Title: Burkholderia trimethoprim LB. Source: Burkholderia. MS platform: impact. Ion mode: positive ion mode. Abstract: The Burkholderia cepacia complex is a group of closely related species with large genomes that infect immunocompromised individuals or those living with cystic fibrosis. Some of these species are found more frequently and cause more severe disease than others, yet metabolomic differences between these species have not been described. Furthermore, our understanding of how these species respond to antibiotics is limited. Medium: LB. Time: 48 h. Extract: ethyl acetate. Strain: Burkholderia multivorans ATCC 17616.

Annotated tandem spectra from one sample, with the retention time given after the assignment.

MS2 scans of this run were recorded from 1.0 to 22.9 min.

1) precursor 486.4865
81.069 60 C6H9+
83.085 69 C6H11+
95.085 105 C7H11+
109.101 77 C8H13+
121.100 44 C9H13+
432.457 63
450.467 158 C30H60NO+ (loss of 2 H2O)
468.477 80 C30H62NO2+ (loss of H2O)
486.487 999 C30H64NO3+ precursor
Result: Tentative composition C30H64NO3+. (p = 0.65). Eluted at 15.99 min.

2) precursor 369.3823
85.100 37
86.096 999 C5H12N+
87.099 56
103.123 57 C5H15N2+
352.357 40
369.383 998 C23H49N2O+ precursor
Result: C23H49N2O+; most likely C23H48N2O as [M+H]+. No structure assigned. (p = 0.99). Eluted at 13.37 min.

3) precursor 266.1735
81.070 54 C6H9+ (loss of C9H15NO3)
109.064 75 C7H9O+ (loss of C8H15NO2)
126.090 87 C7H12NO+ (loss of C8H12O2)
141.090 145 C8H13O2+ (loss of C7H11NO)
152.070 139 C8H10NO2+ (loss of C7H14O)
168.100 66
195.102 127
248.164 170 C15H22NO2+ (loss of H2O)
266.174 999 C15H24NO3+ precursor
Result: C15H24NO3+; most likely C15H23NO3 as [M+H]+. No structure assigned. (p = 0.85). Eluted at 5.96 min.

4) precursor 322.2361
79.053 23 C6H7+
81.069 83 C6H9+
82.065 20 C5H8N+
84.080 85 C5H10N+
85.101 22 C6H13+
95.085 32 C7H11+
96.080 80 C6H10N+
98.096 16 C6H12N+
108.080 17 C7H10N+
109.064 64 C7H9O+
124.075 29 C7H10NO+ (loss of C12H22O2)
125.095 21 C8H13O+ (loss of C11H19NO2)
126.091 126 C7H12NO+ (loss of C12H20O2)
152.070 259 C8H10NO2+ (loss of C11H22O)
153.073 31
168.101 109 C9H14NO2+ (loss of C10H18O)
197.153 177 C12H21O2+ (loss of C7H11NO)
198.157 20
239.163 16 C14H23O3+ (loss of C5H9N)
251.163 71 C15H23O3+ (loss of C4H9N)
275.201 41
277.182 17
277.216 55
279.195 27 C17H27O3+ (loss of C2H5N)
279.231 19 C18H31O2+ (loss of HNCO)
304.227 219 C19H30NO2+ (loss of H2O)
305.228 50
322.237 999 C19H32NO3+ precursor
Result: C19H32NO3+; most likely C19H31NO3 as [M+H]+. No structure assigned. (p = 0.72). Eluted at 9.28 min.

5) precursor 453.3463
79.053 40 C6H7+
81.069 139 C6H9+
84.080 95 C5H10N+
93.069 106 C7H9+
95.085 450 C7H11+
106.065 178 C7H8N+
107.085 77 C8H11+
109.101 72 C8H13+
110.097 63
112.111 44 C7H14N+
121.100 84 C9H13+
134.059 493 C8H8NO+
135.117 50
148.074 53 C9H10NO+
149.071 82 C8H9N2O+
150.055 648 C8H8NO2+
151.037 81
160.111 60 C11H14N+
174.091 47 C11H12NO+
188.108 116
256.169 260 C17H22NO+ (loss of C12H23NO)
268.169 100 C18H22NO+ (loss of C11H23NO)
435.337 242
436.340 69
453.346 999 C29H45N2O2+ precursor
Result: The ion is C29H45N2O2+. (p = 0.98). Eluted at 10.74 min.

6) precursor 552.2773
296.137 155 C17H18N3O2+
324.131 52
342.142 233
343.146 49
439.196 600
440.198 122
552.278 999 C27H39N5NaO6+ precursor
Result: C27H39N5NaO6+; most likely C27H39N5O6 as [M+Na]+. No structure assigned. (p = 0.98). Eluted at 5.88 min.
Chance of each structure for C27H39N5O6 [M+Na]+: CCC(C)C(NC(=O)C1CCCN1C(=O)C(Cc1ccccc1)NC(=O)C1CCCN1C(=O)CN)C(=O)O 0.48 | CC(C)CC(NC(=O)C1CCCN1C(=O)C(Cc1ccccc1)NC(=O)C1CCCN1C(=O)CN)C(=O)O 0.11 | something else 0.41

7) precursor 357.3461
69.069 53 C5H9+
83.084 37 C6H11+
86.096 831 C5H12N+
87.098 36
95.084 29
97.100 32
103.122 57 C5H15N2+
112.075 77 C6H10NO+
129.102 47 C6H13N2O+
322.310 61
339.336 68 C21H43N2O+ (loss of H2O)
357.347 999 C21H45N2O2+ precursor
Result: C21H45N2O2+; most likely C21H44N2O2 as [M+H]+. No structure assigned. Class: Fatty Acyls. (p = 1.00). Eluted at 10.70 min.
Chance of each structure for C21H44N2O2 [M+H]+: CCCCCCCCCCCCCC(O)CC(=O)NCCCCCN (in silico) 0.22 | something else 0.78

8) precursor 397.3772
69.068 30
81.069 23 C6H9+
83.084 18 C6H11+
84.080 16
86.095 488 C5H12N+
87.099 28
95.085 50 C7H11+
103.122 20 C5H15N2+
109.100 18 C8H13+
334.345 16
380.351 32 C24H46NO2+ (loss of NH3)
397.378 999 C24H49N2O2+ precursor
Result: Level 3: related to the [M+H]+ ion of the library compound, CCCCCCCCCCCCCCC(=O)NCCCCCN, with +C4H6O (+70.0419 Da). That gives C24H48N2O2 ([M+H]+). The link is tentative. Eluted at 12.28 min.

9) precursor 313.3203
86.096 479 C5H12N+
95.084 31
296.296 67
313.321 999 C19H41N2O+ precursor
Result: C19H41N2O+; most likely C19H40N2O as [M+H]+. No structure assigned. Class: Fatty Acyls. (p = 0.98). Eluted at 10.51 min.

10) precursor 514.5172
70.064 40 C4H8N+
81.069 95 C6H9+
83.084 54 C6H11+
95.085 116 C7H11+
97.100 57 C7H13+
109.100 75 C8H13+
460.490 54
478.498 139 C32H64NO+ (loss of 2 H2O)
479.500 55
496.510 81
512.503 289
514.518 999 C32H68NO3+ precursor
Result: Formula C32H67NO3 ([M+H]+), rings plus double bonds: 0. No structure assigned. Eluted at 18.24 min.
